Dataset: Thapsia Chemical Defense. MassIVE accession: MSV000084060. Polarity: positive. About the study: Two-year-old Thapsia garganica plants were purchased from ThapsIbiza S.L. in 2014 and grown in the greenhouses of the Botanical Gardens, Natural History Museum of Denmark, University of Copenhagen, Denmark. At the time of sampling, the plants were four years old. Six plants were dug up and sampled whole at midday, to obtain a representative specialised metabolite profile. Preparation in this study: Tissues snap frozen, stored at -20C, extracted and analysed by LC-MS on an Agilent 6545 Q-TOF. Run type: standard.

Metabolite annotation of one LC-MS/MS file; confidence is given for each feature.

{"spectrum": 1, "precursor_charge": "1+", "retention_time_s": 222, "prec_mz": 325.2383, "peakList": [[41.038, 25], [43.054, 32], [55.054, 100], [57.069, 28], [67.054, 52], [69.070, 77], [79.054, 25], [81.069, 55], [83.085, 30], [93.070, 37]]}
Composition C19H33O4+; not identified further.
Peak formulas, by exact mass: m/z 41.038 C3H5+; m/z 43.054 C3H7+; m/z 55.054 C4H7+; m/z 57.069 C4H9+; m/z 67.054 C5H7+; m/z 69.070 C5H9+; m/z 79.054 C6H7+; m/z 81.069 C6H9+; m/z 83.085 C6H11+; m/z 93.070 C7H9+

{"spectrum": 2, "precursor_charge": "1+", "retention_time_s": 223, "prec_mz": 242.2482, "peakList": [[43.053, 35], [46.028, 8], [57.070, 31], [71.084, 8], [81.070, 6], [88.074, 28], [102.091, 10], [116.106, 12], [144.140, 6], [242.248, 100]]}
Likely formula C15H31NO ([M+H]+, ion C15H32NO+). Likely class: Fatty Acyls.
Peak formulas, by exact mass: m/z 43.053 C3H7+; m/z 46.028 CH4NO+; m/z 57.070 C4H9+; m/z 71.084 C5H11+; m/z 81.070 C6H9+; m/z 88.074 C4H10NO+; m/z 102.091 C5H12NO+; m/z 116.106 C6H14NO+; m/z 242.248 C15H32NO+ precursor
Possible structures for C15H31NO [M+H]+ (probability): Pentadecanamide, CCCCCCCCCCCCCCC(N)=O, p=0.53; other, p=0.47

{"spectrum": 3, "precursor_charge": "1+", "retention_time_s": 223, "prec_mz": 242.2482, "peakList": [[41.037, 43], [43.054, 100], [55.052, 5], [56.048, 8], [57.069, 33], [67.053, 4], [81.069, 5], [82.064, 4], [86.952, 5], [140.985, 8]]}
Composition C15H32NO+; not identified further.
Peak formulas, by exact mass: m/z 41.037 C3H5+; m/z 43.054 C3H7+; m/z 57.069 C4H9+; m/z 67.053 C5H7+; m/z 81.069 C6H9+; m/z 82.064 C5H8N+

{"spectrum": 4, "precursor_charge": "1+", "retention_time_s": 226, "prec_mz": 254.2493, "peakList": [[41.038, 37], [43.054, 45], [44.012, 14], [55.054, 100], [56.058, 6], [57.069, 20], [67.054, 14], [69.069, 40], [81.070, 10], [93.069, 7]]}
Composition C16H32NO+; not identified further.
Peak formulas, by exact mass: m/z 41.038 C3H5+; m/z 43.054 C3H7+; m/z 44.012 CH2NO+; m/z 55.054 C4H7+; m/z 57.069 C4H9+; m/z 67.054 C5H7+; m/z 69.069 C5H9+; m/z 81.070 C6H9+; m/z 93.069 C7H9+

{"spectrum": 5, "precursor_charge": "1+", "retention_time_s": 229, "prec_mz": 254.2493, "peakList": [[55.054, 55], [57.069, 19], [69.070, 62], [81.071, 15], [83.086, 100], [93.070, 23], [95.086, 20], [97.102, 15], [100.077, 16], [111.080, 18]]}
Composition C16H32NO+; not identified further.
Peak formulas, by exact mass: m/z 55.054 C4H7+; m/z 57.069 C4H9+; m/z 69.070 C5H9+; m/z 83.086 C6H11+; m/z 93.070 C7H9+; m/z 95.086 C7H11+; m/z 97.102 C7H13+; m/z 111.080 C7H11O+

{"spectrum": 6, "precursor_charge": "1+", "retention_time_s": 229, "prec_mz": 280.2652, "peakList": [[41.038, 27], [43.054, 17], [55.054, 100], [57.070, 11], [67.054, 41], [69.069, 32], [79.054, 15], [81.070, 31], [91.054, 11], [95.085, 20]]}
Composition C18H34NO+; not identified further.
Peak formulas, by exact mass: m/z 41.038 C3H5+; m/z 43.054 C3H7+; m/z 55.054 C4H7+; m/z 57.070 C4H9+; m/z 67.054 C5H7+; m/z 69.069 C5H9+; m/z 79.054 C6H7+; m/z 81.070 C6H9+; m/z 91.054 C7H7+; m/z 95.085 C7H11+

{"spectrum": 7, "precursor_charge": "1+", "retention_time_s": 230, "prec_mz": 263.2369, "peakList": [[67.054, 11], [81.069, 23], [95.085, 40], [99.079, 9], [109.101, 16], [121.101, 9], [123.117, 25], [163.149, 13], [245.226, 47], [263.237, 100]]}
Composition C18H31O+; not identified further. Likely class: Fatty Acyls.
Peak formulas, by exact mass: m/z 67.054 C5H7+; m/z 81.069 C6H9+; m/z 95.085 C7H11+; m/z 99.079 C6H11O+; m/z 109.101 C8H13+; m/z 121.101 C9H13+; m/z 123.117 C9H15+; m/z 163.149 C12H19+; m/z 245.226 C18H29+ (H2O lost); m/z 263.237 C18H31O+ precursor

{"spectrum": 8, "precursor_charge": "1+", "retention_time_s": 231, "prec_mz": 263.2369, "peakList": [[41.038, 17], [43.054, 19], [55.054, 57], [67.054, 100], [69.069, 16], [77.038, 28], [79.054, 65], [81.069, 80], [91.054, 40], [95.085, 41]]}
Composition C18H31O+; not identified further. Likely class: Fatty Acyls.
Peak formulas, by exact mass: m/z 41.038 C3H5+; m/z 43.054 C3H7+; m/z 55.054 C4H7+; m/z 67.054 C5H7+; m/z 69.069 C5H9+; m/z 77.038 C6H5+; m/z 79.054 C6H7+; m/z 81.069 C6H9+; m/z 91.054 C7H7+; m/z 95.085 C7H11+

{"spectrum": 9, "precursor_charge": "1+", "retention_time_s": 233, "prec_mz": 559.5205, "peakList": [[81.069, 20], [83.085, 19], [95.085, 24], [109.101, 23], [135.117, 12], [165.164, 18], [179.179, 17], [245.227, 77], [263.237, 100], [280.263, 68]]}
Composition C36H67N2O2+; not identified further.
Peak formulas, by exact mass: m/z 81.069 C6H9+; m/z 83.085 C6H11+; m/z 95.085 C7H11+; m/z 109.101 C8H13+; m/z 135.117 C10H15+; m/z 165.164 C12H21+; m/z 179.179 C13H23+; m/z 245.227 C18H29+; m/z 263.237 C18H31O+; m/z 280.263 C18H34NO+

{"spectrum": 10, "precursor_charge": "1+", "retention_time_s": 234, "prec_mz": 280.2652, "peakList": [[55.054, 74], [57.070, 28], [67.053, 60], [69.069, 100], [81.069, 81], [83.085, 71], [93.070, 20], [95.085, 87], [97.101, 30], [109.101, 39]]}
Composition C18H34NO+; not identified further.
Peak formulas, by exact mass: m/z 55.054 C4H7+; m/z 57.070 C4H9+; m/z 67.053 C5H7+; m/z 69.069 C5H9+; m/z 81.069 C6H9+; m/z 83.085 C6H11+; m/z 93.070 C7H9+; m/z 95.085 C7H11+; m/z 97.101 C7H13+; m/z 109.101 C8H13+

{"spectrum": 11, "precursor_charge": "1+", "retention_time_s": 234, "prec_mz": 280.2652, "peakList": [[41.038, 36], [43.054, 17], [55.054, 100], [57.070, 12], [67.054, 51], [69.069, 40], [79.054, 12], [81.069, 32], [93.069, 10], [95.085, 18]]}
Composition C18H34NO+; not identified further.
Peak formulas, by exact mass: m/z 41.038 C3H5+; m/z 43.054 C3H7+; m/z 55.054 C4H7+; m/z 57.070 C4H9+; m/z 67.054 C5H7+; m/z 69.069 C5H9+; m/z 79.054 C6H7+; m/z 81.069 C6H9+; m/z 93.069 C7H9+; m/z 95.085 C7H11+

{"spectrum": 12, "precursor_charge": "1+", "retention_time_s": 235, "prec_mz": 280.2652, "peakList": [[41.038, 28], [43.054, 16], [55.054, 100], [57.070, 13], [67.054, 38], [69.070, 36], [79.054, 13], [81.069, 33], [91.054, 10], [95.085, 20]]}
Composition C18H34NO+; not identified further.
Peak formulas, by exact mass: m/z 41.038 C3H5+; m/z 43.054 C3H7+; m/z 55.054 C4H7+; m/z 57.070 C4H9+; m/z 67.054 C5H7+; m/z 69.070 C5H9+; m/z 79.054 C6H7+; m/z 81.069 C6H9+; m/z 91.054 C7H7+; m/z 95.085 C7H11+
